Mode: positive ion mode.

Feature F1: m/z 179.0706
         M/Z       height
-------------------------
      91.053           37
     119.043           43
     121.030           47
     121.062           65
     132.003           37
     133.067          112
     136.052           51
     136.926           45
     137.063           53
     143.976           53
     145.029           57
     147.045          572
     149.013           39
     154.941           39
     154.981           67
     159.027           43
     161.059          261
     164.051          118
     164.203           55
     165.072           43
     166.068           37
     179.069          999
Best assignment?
C10H11O3+; most likely C10H10O3 as [M+H]+. No structure assigned. RT 2.9 min.
Peak assignments: 91.053 C7H7+; 145.029 C9H5O2+; 147.045 C9H7O2+; 161.059 C10H9O2+; 179.069 C10H11O3+ (precursor)
Chance of each structure for C10H10O3 [M+H]+: Coniferyl aldehyde, COc1cc(C=CC=O)ccc1O 0.04; 3-(3-hydroxy-4-methoxyphenyl)prop-2-enal, COc1ccc(C=CC=O)cc1O 0.04; Methyl 4-hydroxycinnamate, COC(=O)C=Cc1ccc(O)cc1 0.04; not listed 0.88

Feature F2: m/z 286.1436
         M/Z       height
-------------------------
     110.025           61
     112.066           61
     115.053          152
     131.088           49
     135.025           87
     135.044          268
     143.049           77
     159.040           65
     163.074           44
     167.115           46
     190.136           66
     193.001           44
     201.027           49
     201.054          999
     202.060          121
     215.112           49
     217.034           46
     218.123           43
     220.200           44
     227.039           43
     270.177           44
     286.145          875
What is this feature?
The ion is C17H20NO3+. RT 4.8 min.
Peak assignments: 115.053 C9H7+; 135.044 C8H7O2+; 143.049 C10H7O+; 201.054 C12H9O3+; 286.145 C17H20NO3+ (precursor)

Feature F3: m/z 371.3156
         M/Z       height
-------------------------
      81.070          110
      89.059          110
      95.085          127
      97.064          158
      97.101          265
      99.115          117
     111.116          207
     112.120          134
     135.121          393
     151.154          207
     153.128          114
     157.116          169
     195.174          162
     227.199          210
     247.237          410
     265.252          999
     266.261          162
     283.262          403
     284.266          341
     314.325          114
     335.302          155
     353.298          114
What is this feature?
The ion is C22H43O4+. RT 7.7 min.
Peak assignments: 81.070 C6H9+; 95.085 C7H11+; 97.064 C6H9O+; 97.101 C7H13+; 111.116 C8H15+; 153.128 C10H17O+; 195.174 C13H23O+; 265.252 C18H33O+; 283.262 C18H35O2+

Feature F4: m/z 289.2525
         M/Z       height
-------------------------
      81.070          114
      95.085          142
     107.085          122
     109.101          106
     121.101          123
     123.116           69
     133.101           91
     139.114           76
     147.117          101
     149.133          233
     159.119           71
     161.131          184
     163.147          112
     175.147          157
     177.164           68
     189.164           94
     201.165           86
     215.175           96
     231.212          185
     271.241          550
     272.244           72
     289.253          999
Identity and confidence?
The ion is C20H33O+. RT 5.9 min.
Peak assignments: 81.070 C6H9+; 95.085 C7H11+; 107.085 C8H11+; 109.101 C8H13+; 121.101 C9H13+; 123.116 C9H15+; 133.101 C10H13+; 147.117 C11H15+; 149.133 C11H17+; 177.164 C13H21+; 189.164 C14H21+; 271.241 C20H31+; 289.253 C20H33O+ (precursor)

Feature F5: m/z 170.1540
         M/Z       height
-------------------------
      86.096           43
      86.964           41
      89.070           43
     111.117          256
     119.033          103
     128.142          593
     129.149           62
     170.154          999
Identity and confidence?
C10H20NO+; most likely C10H19NO as [M+H]+. No structure assigned. RT 11.1 min.
Peak assignments: 86.096 C5H12N+; 111.117 C8H15+; 128.142 C8H18N+; 170.154 C10H20NO+ (precursor)
Chance of each structure for C10H19NO [M+H]+: N-oct-7-enylacetamide, C=CCCCCCCNC(C)=O 0.11; not listed 0.89

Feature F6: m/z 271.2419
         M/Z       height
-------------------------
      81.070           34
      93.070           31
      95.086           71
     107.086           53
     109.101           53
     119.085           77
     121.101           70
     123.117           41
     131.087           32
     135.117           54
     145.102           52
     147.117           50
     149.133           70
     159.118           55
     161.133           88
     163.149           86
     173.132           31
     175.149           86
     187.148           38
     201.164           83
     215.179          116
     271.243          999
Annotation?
The ion is C20H31+. RT 5.9 min.
Peak assignments: 81.070 C6H9+; 93.070 C7H9+; 95.086 C7H11+; 107.086 C8H11+; 109.101 C8H13+; 119.085 C9H11+; 121.101 C9H13+; 123.117 C9H15+; 135.117 C10H15+; 145.102 C11H13+; 147.117 C11H15+; 149.133 C11H17+; 163.149 C12H19+; 173.132 C13H17+; 187.148 C14H19+; 201.164 C15H21+; 215.179 C16H23+; 271.243 C20H31+ (precursor)

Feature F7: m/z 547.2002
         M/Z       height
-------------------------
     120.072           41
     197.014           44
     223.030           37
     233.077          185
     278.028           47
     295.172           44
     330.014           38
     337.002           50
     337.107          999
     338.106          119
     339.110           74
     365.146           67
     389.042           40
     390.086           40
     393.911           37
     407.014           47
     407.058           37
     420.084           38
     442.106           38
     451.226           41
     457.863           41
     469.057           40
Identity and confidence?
Ion C24H29ClFN8O4+; neutral C24H28ClFN8O4, RDBE 14; structure open. RT 1.1 min.
Peak assignments: 233.077 C9H9N6O2+; 451.226 C24H28FN6O2+

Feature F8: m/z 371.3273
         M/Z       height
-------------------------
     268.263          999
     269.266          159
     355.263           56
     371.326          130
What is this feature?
The ion is C21H43N2O3+. RT 5.1 min.
Peak assignments: 268.263 C17H34NO+; 371.326 C21H43N2O3+ (precursor)

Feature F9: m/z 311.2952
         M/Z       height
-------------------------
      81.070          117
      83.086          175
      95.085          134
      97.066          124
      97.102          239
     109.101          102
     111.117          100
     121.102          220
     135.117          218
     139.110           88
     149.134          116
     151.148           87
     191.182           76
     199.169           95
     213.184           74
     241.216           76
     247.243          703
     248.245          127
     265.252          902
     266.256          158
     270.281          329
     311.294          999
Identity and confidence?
The ion is C20H39O2+. May be an in-source fragment. RT 7.5 min.
Peak assignments: 81.070 C6H9+; 83.086 C6H11+; 95.085 C7H11+; 97.066 C6H9O+; 97.102 C7H13+; 109.101 C8H13+; 111.117 C8H15+; 135.117 C10H15+; 151.148 C11H19+; 199.169 C12H23O2+; 241.216 C15H29O2+; 265.252 C18H33O+; 311.294 C20H39O2+ (precursor)

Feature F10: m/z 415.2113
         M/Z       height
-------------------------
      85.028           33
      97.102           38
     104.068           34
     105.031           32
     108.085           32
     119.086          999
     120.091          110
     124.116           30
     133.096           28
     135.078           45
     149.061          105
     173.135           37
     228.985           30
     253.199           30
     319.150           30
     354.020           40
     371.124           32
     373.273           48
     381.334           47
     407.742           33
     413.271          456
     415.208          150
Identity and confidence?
The ion is C24H31O6+. RT 5.1 min.
Peak assignments: 119.086 C9H11+; 149.061 C9H9O2+; 415.208 C24H31O6+ (precursor)
Chance of each structure for C24H30O6 [M+H]+: Austinoneol, C=C1C2(C)CC3=C(C)C4(C=CC(=O)OC4(C)C)CCC3(C)C1(C(=O)OC)C(=O)C2O 0.14; not listed 0.86

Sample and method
Organism or sample type: Homo sapiens
MS platform: maXis
Material: feces
Study: Danone fermentation study
Accession: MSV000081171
